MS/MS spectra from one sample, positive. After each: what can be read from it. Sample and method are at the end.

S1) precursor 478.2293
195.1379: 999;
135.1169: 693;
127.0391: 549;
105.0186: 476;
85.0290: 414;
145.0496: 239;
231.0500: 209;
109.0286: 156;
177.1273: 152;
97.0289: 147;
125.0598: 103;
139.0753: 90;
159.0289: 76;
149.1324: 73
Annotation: C21H36NO11+; most likely C21H32O11 as [M+NH4]+. No structure assigned. Confidence 0.99. RT 5.4 min.
Annotated peaks: 231.0500 C9H11O7+; 195.1379 C12H19O2+; 177.1273 C12H17O+; 159.0289 C6H7O5+; 149.1324 C11H17+; 145.0496 C6H9O4+; 139.0753 C8H11O2+; 135.1169 C10H15+; 127.0391 C6H7O3+; 125.0598 C7H9O2+; 109.0286 C6H5O2+; 105.0186 C3H5O4+; 97.0289 C5H5O2+; 85.0290 C4H5O2+
Chance of each structure for C21H32O11 [M+NH4]+: CCC=CCC1C(CC(=O)O)CCC1OC1OC(COC(=O)CC(=O)O)C(O)C(O)C1O (in silico): 0.12; none of these: 0.88

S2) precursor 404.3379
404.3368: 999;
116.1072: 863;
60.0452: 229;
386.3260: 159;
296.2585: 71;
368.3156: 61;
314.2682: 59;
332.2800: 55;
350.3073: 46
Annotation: C22H46NO5+; most likely C22H45NO5 as [M+H]+. No structure assigned. Confidence 0.95. RT 5.4 min.
Annotated peaks: 404.3368 C22H46NO5+ (precursor); 386.3260 C22H44NO4+; 368.3156 C22H42NO3+; 350.3073 C22H40NO2+; 332.2800 C18H38NO4+; 314.2682 C18H36NO3+; 116.1072 C6H14NO+; 60.0452 C2H6NO+

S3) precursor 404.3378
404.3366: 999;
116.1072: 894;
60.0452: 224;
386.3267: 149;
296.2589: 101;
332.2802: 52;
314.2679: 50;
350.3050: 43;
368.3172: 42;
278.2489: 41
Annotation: C22H46NO5+; most likely C22H45NO5 as [M+H]+. No structure assigned. Confidence 0.95. RT 5.4 min.
Annotated peaks: 404.3366 C22H46NO5+ (precursor); 386.3267 C22H44NO4+; 368.3172 C22H42NO3+; 350.3050 C22H40NO2+; 332.2802 C18H38NO4+; 314.2679 C18H36NO3+; 116.1072 C6H14NO+; 60.0452 C2H6NO+

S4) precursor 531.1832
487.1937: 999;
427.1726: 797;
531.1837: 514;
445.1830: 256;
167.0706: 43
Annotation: C25H32NaO11+; most likely C25H32O11 as [M+Na]+. No structure assigned. Confidence 0.99. RT 5.3 min.
Annotated peaks: 531.1837 C25H32NaO11+ (precursor); 487.1937 C24H32NaO9+; 445.1830 C22H30NaO8+; 427.1726 C22H28NaO7+; 167.0706 C9H11O3+
Chance of each structure for C25H32O11 [M+Na]+: COc1cc(CC(CO)C(COC(=O)CC(=O)O)Cc2cc(OC)c(O)c(OC)c2)cc(OC)c1O (in silico): 0.15; none of these: 0.85

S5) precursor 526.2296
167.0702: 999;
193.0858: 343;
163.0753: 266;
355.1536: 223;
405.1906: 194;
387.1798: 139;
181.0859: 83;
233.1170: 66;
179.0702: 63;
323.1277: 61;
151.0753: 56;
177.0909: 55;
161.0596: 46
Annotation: C25H36NO11+; most likely C25H32O11 as [M+NH4]+. No structure assigned. Class: Dibenzylbutane lignans. Confidence 0.99. RT 5.3 min.
Annotated peaks: 405.1906 C22H29O7+; 387.1798 C22H27O6+; 233.1170 C14H17O3+; 193.0858 C11H13O3+; 181.0859 C10H13O3+; 179.0702 C10H11O3+; 177.0909 C11H13O2+; 167.0702 C9H11O3+; 163.0753 C10H11O2+; 161.0596 C10H9O2+; 151.0753 C9H11O2+

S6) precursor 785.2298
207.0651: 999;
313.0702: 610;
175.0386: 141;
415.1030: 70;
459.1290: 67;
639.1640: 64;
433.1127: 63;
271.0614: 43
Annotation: C38H41O18+; most likely C38H40O18 as [M+H]+. No structure assigned. Class: Flavonoids. Confidence 0.99. RT 5.3 min.
Annotated peaks: 459.1290 C23H23O10+; 433.1127 C21H21O10+; 415.1030 C21H19O9+; 313.0702 C17H13O6+; 271.0614 C15H11O5+; 207.0651 C11H11O4+; 175.0386 C10H7O3+

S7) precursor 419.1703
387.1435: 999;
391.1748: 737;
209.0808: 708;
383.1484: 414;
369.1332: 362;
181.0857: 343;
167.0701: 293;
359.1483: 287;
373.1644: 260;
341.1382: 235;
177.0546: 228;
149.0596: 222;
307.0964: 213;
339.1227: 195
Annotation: Ion formula C22H27O8+; adduct and structure open. Confidence 1.00. RT 5.0 min.
Annotated peaks: 391.1748 C21H27O7+; 387.1435 C21H23O7+; 383.1484 C22H23O6+; 373.1644 C21H25O6+; 369.1332 C21H21O6+; 359.1483 C20H23O6+; 341.1382 C20H21O5+; 339.1227 C20H19O5+; 307.0964 C19H15O4+; 209.0808 C11H13O4+; 181.0857 C10H13O3+; 177.0546 C10H9O3+; 167.0701 C9H11O3+; 149.0596 C9H9O2+

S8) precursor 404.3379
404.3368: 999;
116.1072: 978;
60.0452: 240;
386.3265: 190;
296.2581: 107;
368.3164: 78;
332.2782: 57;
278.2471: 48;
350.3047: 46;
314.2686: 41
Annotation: C22H46NO5+; most likely C22H45NO5 as [M+H]+. No structure assigned. Confidence 0.95. RT 5.4 min.
Annotated peaks: 404.3368 C22H46NO5+ (precursor); 386.3265 C22H44NO4+; 368.3164 C22H42NO3+; 350.3047 C22H40NO2+; 314.2686 C18H36NO3+; 116.1072 C6H14NO+; 60.0452 C2H6NO+

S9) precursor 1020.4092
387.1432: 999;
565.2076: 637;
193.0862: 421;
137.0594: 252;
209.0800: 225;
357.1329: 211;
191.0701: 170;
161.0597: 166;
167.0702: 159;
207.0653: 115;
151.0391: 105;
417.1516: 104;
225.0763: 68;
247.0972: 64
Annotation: C49H66NO22+; most likely C49H62O22 as [M+NH4]+. No structure assigned. Class: Lignan glycosides. Confidence 0.93. RT 5.4 min.
Annotated peaks: 565.2076 C31H33O10+; 417.1516 C32H19N+•; 387.1432 C21H23O7+; 357.1329 C20H21O6+; 247.0972 C14H15O4+; 225.0763 C11H13O5+; 207.0653 C11H11O4+; 193.0862 C11H13O3+; 191.0701 C11H11O3+; 167.0702 C9H11O3+; 161.0597 C10H9O2+; 151.0391 C8H7O3+; 137.0594 C8H9O2+

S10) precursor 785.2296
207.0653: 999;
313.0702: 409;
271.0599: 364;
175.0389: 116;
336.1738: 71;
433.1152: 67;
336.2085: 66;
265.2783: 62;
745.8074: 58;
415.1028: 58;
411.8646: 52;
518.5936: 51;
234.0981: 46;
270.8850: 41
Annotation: C38H41O18+; most likely C38H40O18 as [M+H]+. No structure assigned. Class: Flavonoids. Confidence 0.95. RT 5.4 min.
Annotated peaks: 433.1152 C21H21O10+; 415.1028 C21H19O9+; 313.0702 C17H13O6+; 271.0599 C15H11O5+; 207.0653 C11H11O4+; 175.0389 C10H7O3+

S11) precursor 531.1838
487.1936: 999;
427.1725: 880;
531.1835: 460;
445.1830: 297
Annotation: C25H32NaO11+; most likely C25H32O11 as [M+Na]+. No structure assigned. Confidence 0.99. RT 5.3 min.
Annotated peaks: 531.1835 C25H32NaO11+ (precursor); 487.1936 C24H32NaO9+; 445.1830 C22H30NaO8+; 427.1725 C22H28NaO7+
Chance of each structure for C25H32O11 [M+Na]+: COc1cc(CC(CO)C(COC(=O)CC(=O)O)Cc2cc(OC)c(O)c(OC)c2)cc(OC)c1O (in silico): 0.15; none of these: 0.85

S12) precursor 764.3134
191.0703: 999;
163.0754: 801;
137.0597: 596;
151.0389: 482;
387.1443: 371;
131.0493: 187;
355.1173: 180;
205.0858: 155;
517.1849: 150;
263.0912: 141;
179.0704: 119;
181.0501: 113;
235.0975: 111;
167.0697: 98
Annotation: C37H50NO16+; most likely C37H46O16 as [M+NH4]+. No structure assigned. Class: Lignan glycosides. Confidence 0.99. RT 5.2 min.
Annotated peaks: 387.1443 C21H23O7+; 355.1173 C20H19O6+; 263.0912 C14H15O5+; 235.0975 C13H15O4+; 205.0858 C12H13O3+; 191.0703 C11H11O3+; 181.0501 C9H9O4+; 179.0704 C10H11O3+; 167.0697 C9H11O3+; 163.0754 C10H11O2+; 151.0389 C8H7O3+; 137.0597 C8H9O2+; 131.0493 C9H7O+

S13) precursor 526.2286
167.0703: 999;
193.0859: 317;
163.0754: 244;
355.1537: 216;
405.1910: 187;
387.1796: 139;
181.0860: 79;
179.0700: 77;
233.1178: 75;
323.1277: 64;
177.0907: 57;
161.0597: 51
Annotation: C25H36NO11+; most likely C25H32O11 as [M+NH4]+. No structure assigned. Class: Dibenzylbutane lignans. Confidence 0.99. RT 5.3 min.
Annotated peaks: 405.1910 C22H29O7+; 387.1796 C22H27O6+; 233.1178 C14H17O3+; 193.0859 C11H13O3+; 181.0860 C10H13O3+; 179.0700 C10H11O3+; 177.0907 C11H13O2+; 167.0703 C9H11O3+; 163.0754 C10H11O2+; 161.0597 C10H9O2+

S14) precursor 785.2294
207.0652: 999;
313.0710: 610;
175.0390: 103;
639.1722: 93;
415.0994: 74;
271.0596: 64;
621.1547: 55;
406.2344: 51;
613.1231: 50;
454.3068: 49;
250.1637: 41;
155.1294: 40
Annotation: C38H41O18+; most likely C38H40O18 as [M+H]+. No structure assigned. Class: Flavonoids. Confidence 0.98. RT 5.4 min.
Annotated peaks: 639.1722 C32H31O14+; 313.0710 C17H13O6+; 271.0596 C15H11O5+; 207.0652 C11H11O4+; 175.0390 C10H7O3+

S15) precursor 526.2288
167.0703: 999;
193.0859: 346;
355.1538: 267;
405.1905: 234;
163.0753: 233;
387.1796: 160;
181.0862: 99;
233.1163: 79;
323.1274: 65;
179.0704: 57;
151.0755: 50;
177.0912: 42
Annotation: C25H36NO11+; most likely C25H32O11 as [M+NH4]+. No structure assigned. Class: Dibenzylbutane lignans. Confidence 0.99. RT 5.3 min.
Annotated peaks: 405.1905 C22H29O7+; 387.1796 C22H27O6+; 193.0859 C11H13O3+; 181.0862 C10H13O3+; 179.0704 C10H11O3+; 177.0912 C11H13O2+; 167.0703 C9H11O3+; 163.0753 C10H11O2+; 151.0755 C9H11O2+

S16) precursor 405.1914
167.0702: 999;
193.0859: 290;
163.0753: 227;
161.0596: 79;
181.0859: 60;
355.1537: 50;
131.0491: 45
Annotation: Ion formula C22H29O7+; adduct and structure open. Confidence 1.00. RT 5.3 min.
Annotated peaks: 355.1537 C21H23O5+; 193.0859 C11H13O3+; 181.0859 C10H13O3+; 167.0702 C9H11O3+; 163.0753 C10H11O2+; 161.0596 C10H9O2+; 131.0491 C9H7O+

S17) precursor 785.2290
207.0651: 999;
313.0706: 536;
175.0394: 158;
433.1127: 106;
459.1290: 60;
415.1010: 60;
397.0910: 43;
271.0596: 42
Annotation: C38H41O18+; most likely C38H40O18 as [M+H]+. No structure assigned. Confidence 0.99. RT 5.3 min.
Annotated peaks: 459.1290 C23H23O10+; 433.1127 C21H21O10+; 415.1010 C21H19O9+; 397.0910 C21H17O8+; 313.0706 C17H13O6+; 271.0596 C15H11O5+; 207.0651 C11H11O4+; 175.0394 C10H7O3+

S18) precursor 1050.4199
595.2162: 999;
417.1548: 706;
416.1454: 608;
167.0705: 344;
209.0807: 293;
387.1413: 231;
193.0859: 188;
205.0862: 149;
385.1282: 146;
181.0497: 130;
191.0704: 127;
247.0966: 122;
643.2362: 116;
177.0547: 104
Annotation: Ion formula C50H68NO23+; adduct and structure open. Class: Lignan glycosides. Confidence 0.91. RT 5.2 min.
Annotated peaks: 643.2362 C33H39O13+; 595.2162 C32H35O11+; 417.1548 C22H25O8+; 416.1454 C32H18N+; 385.1282 C21H21O7+; 247.0966 C14H15O4+; 209.0807 C11H13O4+; 205.0862 C12H13O3+; 193.0859 C11H13O3+; 191.0704 C11H11O3+; 181.0497 C9H9O4+; 177.0547 C10H9O3+; 167.0705 C9H11O3+

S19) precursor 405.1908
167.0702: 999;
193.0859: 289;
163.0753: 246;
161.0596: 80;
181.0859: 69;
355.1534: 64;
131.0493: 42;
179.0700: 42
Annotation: Ion formula C22H29O7+; adduct and structure open. Confidence 1.00. RT 5.3 min.
Annotated peaks: 355.1534 C21H23O5+; 193.0859 C11H13O3+; 181.0859 C10H13O3+; 179.0700 C10H11O3+; 167.0702 C9H11O3+; 163.0753 C10H11O2+; 161.0596 C10H9O2+; 131.0493 C9H7O+

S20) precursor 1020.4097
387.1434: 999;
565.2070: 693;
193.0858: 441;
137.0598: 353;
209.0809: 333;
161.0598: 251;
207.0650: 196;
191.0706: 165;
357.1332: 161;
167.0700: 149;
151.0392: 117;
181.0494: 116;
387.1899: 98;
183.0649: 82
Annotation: C49H66NO22+; most likely C49H62O22 as [M+NH4]+. No structure assigned. Confidence 0.93. RT 5.4 min.
Annotated peaks: 565.2070 C31H33O10+; 387.1434 C21H23O7+; 357.1332 C20H21O6+; 209.0809 C11H13O4+; 207.0650 C11H11O4+; 193.0858 C11H13O3+; 191.0706 C11H11O3+; 183.0649 C9H11O4+; 181.0494 C9H9O4+; 167.0700 C9H11O3+; 161.0598 C10H9O2+; 151.0392 C8H7O3+; 137.0598 C8H9O2+

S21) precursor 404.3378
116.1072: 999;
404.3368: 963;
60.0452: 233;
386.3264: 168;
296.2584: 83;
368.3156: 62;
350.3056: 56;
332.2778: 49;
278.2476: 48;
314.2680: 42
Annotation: C22H46NO5+; most likely C22H45NO5 as [M+H]+. No structure assigned. Confidence 0.95. RT 5.4 min.
Annotated peaks: 404.3368 C22H46NO5+ (precursor); 386.3264 C22H44NO4+; 368.3156 C22H42NO3+; 350.3056 C22H40NO2+; 314.2680 C18H36NO3+; 116.1072 C6H14NO+; 60.0452 C2H6NO+

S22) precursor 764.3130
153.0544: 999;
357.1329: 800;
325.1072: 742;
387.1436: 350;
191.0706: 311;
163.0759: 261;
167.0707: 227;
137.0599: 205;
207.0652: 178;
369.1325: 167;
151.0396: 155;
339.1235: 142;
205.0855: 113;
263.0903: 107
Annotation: C37H50NO16+; most likely C37H46O16 as [M+NH4]+. No structure assigned. Confidence 0.93. RT 4.9 min.
Annotated peaks: 387.1436 C21H23O7+; 369.1325 C21H21O6+; 357.1329 C20H21O6+; 339.1235 C20H19O5+; 325.1072 C19H17O5+; 207.0652 C11H11O4+; 205.0855 C12H13O3+; 191.0706 C11H11O3+; 167.0707 C9H11O3+; 163.0759 C10H11O2+; 153.0544 C8H9O3+; 151.0396 C8H7O3+; 137.0599 C8H9O2+
Chance of each structure for C37H46O16 [M+NH4]+: COc1cc(C(O)C(CO)Oc2c(OC)cc(C3Oc4c(OC)cc(C=CCO)cc4C3COC3OC(CO)C(O)C(O)C3O)cc2OC)ccc1O: 0.12; COc1cc(C(O)C(CO)Oc2c(OC)cc(C3Oc4c(OC)cc(C=CCO)cc4C3CO)cc2OC)ccc1OC1OC(CO)C(O)C(O)C1O (in silico): 0.03; none of these: 0.85

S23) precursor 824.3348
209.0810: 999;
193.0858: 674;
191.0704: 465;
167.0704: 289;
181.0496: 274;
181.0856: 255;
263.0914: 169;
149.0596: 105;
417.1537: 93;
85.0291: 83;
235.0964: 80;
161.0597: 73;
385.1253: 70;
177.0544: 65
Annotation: C39H54NO18+; most likely C39H50O18 as [M+NH4]+. No structure assigned. Confidence 0.95. RT 5.1 min.
Annotated peaks: 417.1537 C22H25O8+; 263.0914 C14H15O5+; 235.0964 C13H15O4+; 209.0810 C11H13O4+; 193.0858 C11H13O3+; 191.0704 C11H11O3+; 181.0856 C10H13O3+; 181.0496 C9H9O4+; 177.0544 C10H9O3+; 167.0704 C9H11O3+; 161.0597 C10H9O2+; 149.0596 C9H9O2+; 85.0291 C4H5O2+
Chance of each structure for C39H50O18 [M+NH4]+: COc1cc(C2OCC3C(c4cc(OC)c(OC(CO)C(O)c5cc(OC)c(OC6OC(CO)C(O)C(O)C6O)c(OC)c5)c(OC)c4)OCC23)cc(OC)c1O: 0.09; COc1cc(C(O)C(CO)Oc2c(OC)cc(C3OCC4C(c5cc(OC)c(OC6OC(CO)C(O)C(O)C6O)c(OC)c5)OCC34)cc2OC)cc(OC)c1O: 0.07; none of these: 0.84

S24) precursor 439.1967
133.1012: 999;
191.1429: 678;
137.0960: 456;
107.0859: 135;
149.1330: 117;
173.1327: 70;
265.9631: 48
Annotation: Ion formula C22H31O9+; adduct and structure open. Confidence 0.94. RT 5.3 min.
Annotated peaks: 191.1429 C13H19O+; 173.1327 C13H17+; 149.1330 C11H17+; 137.0960 C9H13O+; 133.1012 C10H13+; 107.0859 C8H11+

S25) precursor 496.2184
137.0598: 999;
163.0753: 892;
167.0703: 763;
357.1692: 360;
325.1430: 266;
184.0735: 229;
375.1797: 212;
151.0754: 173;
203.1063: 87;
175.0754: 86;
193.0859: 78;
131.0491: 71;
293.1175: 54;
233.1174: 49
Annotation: C24H34NO10+; most likely C24H30O10 as [M+NH4]+. No structure assigned. Confidence 0.96. RT 5.4 min.
Annotated peaks: 375.1797 C21H27O6+; 357.1692 C21H25O5+; 233.1174 C14H17O3+; 203.1063 C13H15O2+; 193.0859 C11H13O3+; 184.0735 C9H12O4+•; 175.0754 C11H11O2+; 167.0703 C9H11O3+; 163.0753 C10H11O2+; 151.0754 C9H11O2+; 137.0598 C8H9O2+; 131.0491 C9H7O+

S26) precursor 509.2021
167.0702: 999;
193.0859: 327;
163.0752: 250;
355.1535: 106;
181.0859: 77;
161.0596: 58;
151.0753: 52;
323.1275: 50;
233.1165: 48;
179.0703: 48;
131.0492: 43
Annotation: C25H33O11+; most likely C25H32O11 as [M+H]+. No structure assigned. Confidence 0.99. RT 5.3 min.
Annotated peaks: 355.1535 C21H23O5+; 233.1165 C14H17O3+; 193.0859 C11H13O3+; 181.0859 C10H13O3+; 179.0703 C10H11O3+; 167.0702 C9H11O3+; 163.0752 C10H11O2+; 161.0596 C10H9O2+; 151.0753 C9H11O2+; 131.0492 C9H7O+

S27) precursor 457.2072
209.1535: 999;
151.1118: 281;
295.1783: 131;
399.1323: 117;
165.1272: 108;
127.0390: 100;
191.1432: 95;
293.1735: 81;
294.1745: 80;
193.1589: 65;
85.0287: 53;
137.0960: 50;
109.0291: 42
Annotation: C22H33O10+; most likely C22H32O10 as [M+H]+. No structure assigned. Confidence 0.90. RT 5.1 min.
Annotated peaks: 209.1535 C13H21O2+; 193.1589 C13H21O+; 191.1432 C13H19O+; 165.1272 C11H17O+; 151.1118 C10H15O+; 137.0960 C9H13O+; 127.0390 C6H7O3+; 109.0291 C6H5O2+; 85.0287 C4H5O2+
Chance of each structure for C22H32O10 [M+H]+: CC1=CC(=O)CC(C)(C)C1C=CC(C)OC1OC(COC(=O)CC(=O)O)C(O)C(O)C1O (in silico): 0.15; none of these: 0.85

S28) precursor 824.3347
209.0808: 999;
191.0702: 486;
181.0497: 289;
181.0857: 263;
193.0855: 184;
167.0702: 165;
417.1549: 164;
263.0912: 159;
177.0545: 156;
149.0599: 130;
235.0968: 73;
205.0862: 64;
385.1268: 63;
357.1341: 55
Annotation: C39H54NO18+; most likely C39H50O18 as [M+NH4]+. No structure assigned. Confidence 0.98. RT 5.1 min.
Annotated peaks: 417.1549 C22H25O8+; 385.1268 C21H21O7+; 357.1341 C20H21O6+; 263.0912 C14H15O5+; 235.0968 C13H15O4+; 209.0808 C11H13O4+; 205.0862 C12H13O3+; 193.0855 C11H13O3+; 191.0702 C11H11O3+; 181.0857 C10H13O3+; 181.0497 C9H9O4+; 177.0545 C10H9O3+; 167.0702 C9H11O3+; 149.0599 C9H9O2+
Chance of each structure for C39H50O18 [M+NH4]+: COc1cc(C2OCC3C(c4cc(OC)c(OC(CO)C(O)c5cc(OC)c(OC6OC(CO)C(O)C(O)C6O)c(OC)c5)c(OC)c4)OCC23)cc(OC)c1O: 0.09; COc1cc(C(O)C(CO)Oc2c(OC)cc(C3OCC4C(c5cc(OC)c(OC6OC(CO)C(O)C(O)C6O)c(OC)c5)OCC34)cc2OC)cc(OC)c1O: 0.07; none of these: 0.84

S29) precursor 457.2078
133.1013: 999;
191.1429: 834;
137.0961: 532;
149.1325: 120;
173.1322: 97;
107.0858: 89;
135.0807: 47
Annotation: Ion formula C22H33O10+; adduct and structure open. Class: Fatty Acyls. Confidence 1.00. RT 5.3 min.
Annotated peaks: 191.1429 C13H19O+; 173.1322 C13H17+; 149.1325 C11H17+; 137.0961 C9H13O+; 135.0807 C9H11O+; 133.1013 C10H13+; 107.0858 C8H11+

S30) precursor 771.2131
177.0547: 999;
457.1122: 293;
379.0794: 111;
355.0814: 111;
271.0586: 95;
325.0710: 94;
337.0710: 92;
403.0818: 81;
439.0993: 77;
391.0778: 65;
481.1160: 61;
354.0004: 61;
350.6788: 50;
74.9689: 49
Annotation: Ion formula C37H39O18+; adduct and structure open. Confidence 1.00. RT 5.1 min.
Annotated peaks: 481.1160 C25H21O10+; 457.1122 C23H21O10+; 403.0818 C23H15O7+; 355.0814 C19H15O7+; 337.0710 C19H13O6+; 325.0710 C18H13O6+; 177.0547 C10H9O3+

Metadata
Species: Piper nigrum
Instrument: Orbitrap Fusion
Sample: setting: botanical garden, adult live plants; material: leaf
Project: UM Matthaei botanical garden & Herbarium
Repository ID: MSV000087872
